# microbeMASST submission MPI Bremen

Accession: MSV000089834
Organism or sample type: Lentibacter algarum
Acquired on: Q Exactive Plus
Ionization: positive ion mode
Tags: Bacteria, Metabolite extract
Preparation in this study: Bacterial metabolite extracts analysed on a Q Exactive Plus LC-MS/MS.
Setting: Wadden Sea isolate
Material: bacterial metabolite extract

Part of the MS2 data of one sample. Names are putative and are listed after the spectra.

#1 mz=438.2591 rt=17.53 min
- 62.0605|20 C2H8NO+
- 69.0703|2
- 155.0103|4 C3H8O5P+
- 266.2473|4
- 297.2410|100 C18H33O3+
#2 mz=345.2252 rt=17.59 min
- 81.0699|7 C6H9+
- 101.0595|44 C5H9O2+
- 111.0440|100 C6H7O2+
- 122.9880|5
- 125.0952|6 C8H13O+
- 129.0544|55 C6H9O3+
- 147.0640|23 C6H11O4+
- 163.1479|45 C12H19+
- 181.1578|39 C12H21O+
- 199.1686|8 C12H23O2+
- 281.7643|5
#3 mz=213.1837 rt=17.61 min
- 55.0547|5 C4H7+
- 57.0339|5 C3H5O+
- 57.0703|5 C4H9+
- 67.0547|8 C5H7+
- 69.0702|8 C5H9+
- 71.0494|10 C4H7O+
- 81.0701|32 C6H9+
- 83.0857|14 C6H11+
- 85.0648|6 C5H9O+
- 93.0700|8 C7H9+
- 95.0856|50 C7H11+
- 97.1012|11 C7H13+
- 99.0802|5 C6H11O+
- 107.0853|13 C8H11+
- 109.1010|10 C8H13+
- 113.0957|6 C7H13O+
- 121.1008|23
- 135.1163|20 C10H15+
- 137.1321|9 C10H17+
- 151.1472|5 C11H19+
- 177.1632|28 C13H21+
- 213.1840|100 C13H25O2+ precursor
#4 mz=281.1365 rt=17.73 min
- 57.0341|10 C3H5O+
- 61.0290|9 C2H5O2+
- 69.0339|38 C4H5O+
- 71.0495|2
- 81.0338|5 C5H5O+
- 83.0494|11 C5H7O+
- 85.0286|12 C4H5O2+
- 87.0443|3
- 91.0391|10 C3H7O3+
- 99.0438|3
- 107.0854|27 C8H11+
- 111.0439|10 C6H7O2+
- 119.0853|6 C9H11+
- 129.0540|9 C6H9O3+
- 135.0799|100 C9H11O+
- 147.0645|5 C6H11O4+
#5 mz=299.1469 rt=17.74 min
- 55.0547|3
- 57.0339|8 C3H5O+
- 61.0289|3
- 67.9207|2
- 69.0339|78 C4H5O+
- 71.0495|3
- 83.0493|22 C5H7O+
- 85.0287|21 C4H5O2+
- 87.0441|9 C4H7O2+
- 99.0441|3
- 103.0390|11 C4H7O3+
- 107.0855|27 C8H11+
- 111.0440|30 C6H7O2+
- 119.0852|2
- 129.0542|37 C6H9O3+
- 135.0799|100 C9H11O+
- 147.0648|19 C6H11O4+
- 165.0755|4
- 196.0757|3
#6 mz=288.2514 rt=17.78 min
- 70.0654|5 C4H8N+
- 88.0758|62 C4H10NO+
- 106.0861|100 C4H12NO2+
- 135.0802|4
- 160.0454|5
- 169.0509|17
- 178.0561|5
- 227.0799|6
- 227.1997|26 C14H27O2+
- 236.0876|5
- 270.2411|4
- 288.2515|8 C16H34NO3+ precursor
#7 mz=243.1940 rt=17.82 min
- 55.0548|4 C4H7+
- 67.0547|9 C5H7+
- 69.0703|9 C5H9+
- 71.0495|9 C4H7O+
- 81.0701|45 C6H9+
- 83.0858|59 C6H11+
- 85.0650|5 C5H9O+
- 95.0856|100 C7H11+
- 97.1012|50 C7H13+
- 107.0853|12 C8H11+
- 109.1010|76 C8H13+
- 111.1169|5 C8H15+
- 119.0858|5 C9H11+
- 123.1165|41 C9H15+
- 133.1010|10 C10H13+
- 147.1164|6 C11H15+
- 149.1319|5 C11H17+
- 179.1785|31 C13H23+
- 189.1629|34 C14H21+
- 197.1893|14 C13H25O+
- 202.1082|9
- 243.1947|44 C14H27O3+ precursor
#8 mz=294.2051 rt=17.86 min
- 62.0606|26 C2H8NO+
- 97.0650|6 C6H9O+
- 142.0859|10 C7H12NO2+
- 180.1383|2
- 189.1272|7 C13H17O+
- 191.1423|100 C13H19O+
- 196.1331|4 C11H18NO2+
- 205.1582|3
- 233.1527|38 C15H21O2+
- 276.1960|5 C17H26NO2+
- 294.2044|16 C17H28NO3+ precursor

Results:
1 (438.2591): Lipid: LPE 15:1 (C20H40NO7P, [M+H]+).
2 (345.2252): Likely formula C18H32O6 ([M+H]+, ion C18H33O6+). Class: Fatty Acyls.
Structure candidates for C18H32O6 [M+H]+, most likely first: 12% O=C(O)CCCCCCCCCCCOC(=O)CCCCC(=O)O (in silico); 3% CCCCCCCCCC(CC(=O)O)OC(=O)CCCCC(=O)O (in silico); 85% other
3 (213.1837): Likely formula C13H24O2 ([M+H]+, ion C13H25O2+).
4 (281.1365): Ion formula C15H21O5+; adduct and structure open.
Structure candidates for C15H22O6 [M+H-H2O]+, most likely first: 27% Cc1ccc(C2OC(CO)C(O)C(C(O)CO)O2)cc1C; 9% Cc1ccc(C2OCC(O)C(C(O)C(O)CO)O2)cc1C; 7% Cc1ccc(C2OCC(O)C(C(O)C(O)CO)O2)c(C)c1; 57% other
5 (299.1469): Likely formula C15H22O6 ([M+H]+, ion C15H23O6+).
Structure candidates for C15H22O6 [M+H]+, most likely first: 14% Cc1ccc(C2OCC(O)C(C(O)C(O)CO)O2)cc1C; 11% Cc1ccc(C2OC(CO)C(O)C(C(O)CO)O2)cc1C; 5% Cc1ccc(C2OCC(O)C(C(O)C(O)CO)O2)c(C)c1; 70% other
6 (288.2514): [M+H]+ of Lauryl diethanolamide (C16H33NO3); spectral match. CCCCCCCCCCCC(=O)N(CCO)CCO Chain isomers are possible.
7 (243.1940): Likely formula C14H26O3 ([M+H]+, ion C14H27O3+).
Structure candidates for C14H26O3 [M+H]+, most likely first: 12% 13-keto myristic acid, CC(=O)CCCCCCCCCCCC(=O)O; 88% other
8 (294.2051): Ion formula C17H28NO3+; adduct and structure open.
